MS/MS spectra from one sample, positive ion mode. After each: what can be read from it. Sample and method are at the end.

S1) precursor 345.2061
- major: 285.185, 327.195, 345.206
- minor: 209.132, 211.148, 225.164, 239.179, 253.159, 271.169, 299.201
Likely formula C21H28O4 ([M+H]+, ion C21H29O4+). Confidence 0.81. RT = 40.4 min

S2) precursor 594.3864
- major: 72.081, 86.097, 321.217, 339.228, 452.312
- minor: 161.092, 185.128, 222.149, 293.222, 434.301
Likely formula C30H51N5O7 ([M+H]+, ion C30H52N5O7+). Confidence 1.00. RT = 40.2 min.
Candidates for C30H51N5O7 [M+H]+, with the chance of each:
  CCCCCC=CCC1CC(=O)NCC(=O)NC(C(C)C)C(=O)NC(CC(C)C)C(=O)NC(C)C(=O)NC(C)C(=O)O1 (in silico) (0.12)
  not listed (0.88)

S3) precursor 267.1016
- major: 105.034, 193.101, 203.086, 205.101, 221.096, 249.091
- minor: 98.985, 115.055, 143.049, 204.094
Composition C17H15O3+; not identified further. Likely class: Dihydrofurans. Confidence 1.00. RT = 40.0 min

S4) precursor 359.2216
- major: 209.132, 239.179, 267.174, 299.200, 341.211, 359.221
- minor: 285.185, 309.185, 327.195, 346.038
Composition C22H31O4+; not identified further. Confidence 1.00. RT = 40.4 min

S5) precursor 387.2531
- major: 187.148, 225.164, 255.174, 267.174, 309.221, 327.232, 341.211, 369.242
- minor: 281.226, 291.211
Composition C24H35O4+; not identified further. Confidence 1.00. RT = 40.2 min

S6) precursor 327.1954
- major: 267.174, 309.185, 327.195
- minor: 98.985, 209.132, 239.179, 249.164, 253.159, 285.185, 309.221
Composition C21H27O3+; not identified further. Confidence 0.99. RT = 39.7 min

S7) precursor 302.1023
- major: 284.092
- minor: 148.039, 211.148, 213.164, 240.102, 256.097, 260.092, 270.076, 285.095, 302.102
Best ion formula, uncertain: C16H16NO5+. Another ion of the same compound would help confirm this. Confidence 0.73. RT = 39.8 min

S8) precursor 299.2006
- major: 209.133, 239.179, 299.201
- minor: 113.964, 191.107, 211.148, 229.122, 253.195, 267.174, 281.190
Composition C20H27O2+; not identified further. Confidence 1.00. RT = 40.0 min

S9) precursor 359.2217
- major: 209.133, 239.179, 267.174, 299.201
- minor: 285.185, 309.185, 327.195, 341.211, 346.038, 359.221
Composition C22H31O4+; not identified further. Confidence 1.00. RT = 40.1 min

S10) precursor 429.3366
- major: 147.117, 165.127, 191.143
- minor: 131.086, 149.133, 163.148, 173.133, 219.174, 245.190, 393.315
Composition C28H45O3+; not identified further. Confidence 1.00. RT = 40.0 min

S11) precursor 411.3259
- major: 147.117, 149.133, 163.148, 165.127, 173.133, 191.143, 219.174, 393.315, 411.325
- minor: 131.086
Composition C28H43O2+; not identified further. Confidence 1.00. RT = 40.2 min

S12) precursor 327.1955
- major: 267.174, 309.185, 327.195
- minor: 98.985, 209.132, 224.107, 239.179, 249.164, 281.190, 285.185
Composition C21H27O3+; not identified further. Confidence 0.99. RT = 40.0 min

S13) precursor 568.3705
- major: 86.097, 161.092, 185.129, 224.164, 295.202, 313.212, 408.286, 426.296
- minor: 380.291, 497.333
Likely formula C28H49N5O7 ([M+H]+, ion C28H50N5O7+). Likely class: Peptidomimetics. Confidence 1.00. RT = 40.1 min.
Candidates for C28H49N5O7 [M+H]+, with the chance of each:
  CCCCCCCCC1CC(=O)NCC(=O)NC(C)C(=O)NC(CC(C)C)C(=O)NC(C)C(=O)NC(C)C(=O)O1 (in silico) (0.08)
  Isariin C, CCCCCCC1CC(=O)NCC(=O)NC(C(C)C)C(=O)NC(CC(C)C)C(=O)NC(C)C(=O)NC(C)C(=O)O1 (0.05)
  CCCCCCC(C)C1CC(=O)NCC(=O)NC(C)C(=O)NC(CC(C)C)C(=O)NC(C)C(=O)NC(C)C(=O)O1 (in silico) (0.03)
  not listed (0.84)

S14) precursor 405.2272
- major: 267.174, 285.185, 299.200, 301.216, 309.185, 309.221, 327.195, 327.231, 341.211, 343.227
Composition C23H33O6+; not identified further. Confidence 1.00. RT = 39.9 min

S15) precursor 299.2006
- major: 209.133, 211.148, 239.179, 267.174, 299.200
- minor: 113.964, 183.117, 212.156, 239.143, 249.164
Composition C20H27O2+; not identified further. Confidence 1.00. RT = 39.7 min

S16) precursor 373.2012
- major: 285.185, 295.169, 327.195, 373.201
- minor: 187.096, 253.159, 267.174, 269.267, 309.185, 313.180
Composition C22H29O5+; not identified further. Confidence 1.00. RT = 39.8 min

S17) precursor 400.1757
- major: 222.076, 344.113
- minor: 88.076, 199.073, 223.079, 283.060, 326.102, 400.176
Composition C22H26NO6+; not identified further. Confidence 0.99. RT = 39.8 min

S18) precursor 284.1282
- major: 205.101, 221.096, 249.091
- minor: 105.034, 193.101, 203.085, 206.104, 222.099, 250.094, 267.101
Composition C17H18NO3+; not identified further. Confidence 1.00. RT = 40.4 min

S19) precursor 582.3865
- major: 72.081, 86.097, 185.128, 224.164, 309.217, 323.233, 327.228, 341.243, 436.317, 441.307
Likely formula C29H51N5O7 ([M+H]+, ion C29H52N5O7+). Likely class: Peptidomimetics. Confidence 0.97. RT = 40.2 min

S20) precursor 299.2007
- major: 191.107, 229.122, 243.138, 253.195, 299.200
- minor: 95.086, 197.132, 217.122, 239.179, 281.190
Composition C20H27O2+; not identified further. Confidence 1.00. RT = 40.3 min

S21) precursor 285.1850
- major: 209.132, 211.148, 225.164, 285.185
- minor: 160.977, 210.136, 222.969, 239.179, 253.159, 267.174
Composition C19H25O2+; not identified further. Confidence 0.99. RT = 39.7 min

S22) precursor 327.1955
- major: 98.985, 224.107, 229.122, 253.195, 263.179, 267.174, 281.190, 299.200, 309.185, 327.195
Composition C21H27O3+; not identified further. Confidence 1.00. RT = 40.2 min

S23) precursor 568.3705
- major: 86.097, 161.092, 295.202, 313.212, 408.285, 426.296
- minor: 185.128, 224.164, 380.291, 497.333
Likely formula C28H49N5O7 ([M+H]+, ion C28H50N5O7+). Likely class: Peptidomimetics. Confidence 1.00. RT = 39.9 min.
Candidates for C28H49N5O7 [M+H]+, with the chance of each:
  CCCCCCCCC1CC(=O)NCC(=O)NC(C)C(=O)NC(CC(C)C)C(=O)NC(C)C(=O)NC(C)C(=O)O1 (in silico) (0.08)
  Isariin C, CCCCCCC1CC(=O)NCC(=O)NC(C(C)C)C(=O)NC(CC(C)C)C(=O)NC(C)C(=O)NC(C)C(=O)O1 (0.05)
  CCCCCCC(C)C1CC(=O)NCC(=O)NC(C)C(=O)NC(CC(C)C)C(=O)NC(C)C(=O)NC(C)C(=O)O1 (in silico) (0.03)
  not listed (0.84)

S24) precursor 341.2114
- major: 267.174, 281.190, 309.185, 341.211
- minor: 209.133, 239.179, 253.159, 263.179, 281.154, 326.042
Composition C22H29O3+; not identified further. Confidence 1.00. RT = 40.0 min

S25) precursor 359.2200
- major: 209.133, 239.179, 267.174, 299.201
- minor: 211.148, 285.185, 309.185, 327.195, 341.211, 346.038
Composition C22H31O4+; not identified further. Confidence 1.00. RT = 39.8 min

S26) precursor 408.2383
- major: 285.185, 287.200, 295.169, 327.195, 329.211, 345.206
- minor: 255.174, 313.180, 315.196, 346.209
Likely formula C22H30O6 ([M+NH4]+, ion C22H34NO6+). Confidence 0.93. RT = 39.8 min

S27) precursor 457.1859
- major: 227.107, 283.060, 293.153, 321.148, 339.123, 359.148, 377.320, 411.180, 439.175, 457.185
Composition C25H29O8+; not identified further. Confidence 1.00. RT = 40.3 min.
Candidates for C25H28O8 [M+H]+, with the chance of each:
  Dehydroaustinol, C=C1C2(C=CC(=O)OC2(C)C)CCC2(C)C13OC14C(=O)OC(C)(C(=C)C12C(=O)OC4C)C3O (0.06)
  Brasilianoid I, C=C1C2(C)OC(=O)C3(O)C(C)OC(=O)C13C1(C)CCC3(C=CC(=O)OC3(C)C)C(C)=C1C2=O (0.06)
  not listed (0.88)

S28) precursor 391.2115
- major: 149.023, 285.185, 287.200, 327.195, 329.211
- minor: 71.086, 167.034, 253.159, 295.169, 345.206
Composition C22H31O6+; not identified further. Confidence 1.00. RT = 39.7 min

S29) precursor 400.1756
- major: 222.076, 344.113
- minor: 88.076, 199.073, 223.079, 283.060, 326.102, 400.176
Composition C22H26NO6+; not identified further. Confidence 0.99. RT = 40.1 min

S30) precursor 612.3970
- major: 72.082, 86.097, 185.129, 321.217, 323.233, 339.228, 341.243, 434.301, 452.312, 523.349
Likely formula C30H53N5O8 ([M+H]+, ion C30H54N5O8+). Confidence 0.96. RT = 40.2 min

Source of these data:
Sample origin: Aspergillus nidulans
Acquired on: Q Exactive
Preparation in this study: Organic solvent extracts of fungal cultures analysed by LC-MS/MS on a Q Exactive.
Extract: organic solvent extract
Strain: FGSC A4
Genotype: wild type
Dataset: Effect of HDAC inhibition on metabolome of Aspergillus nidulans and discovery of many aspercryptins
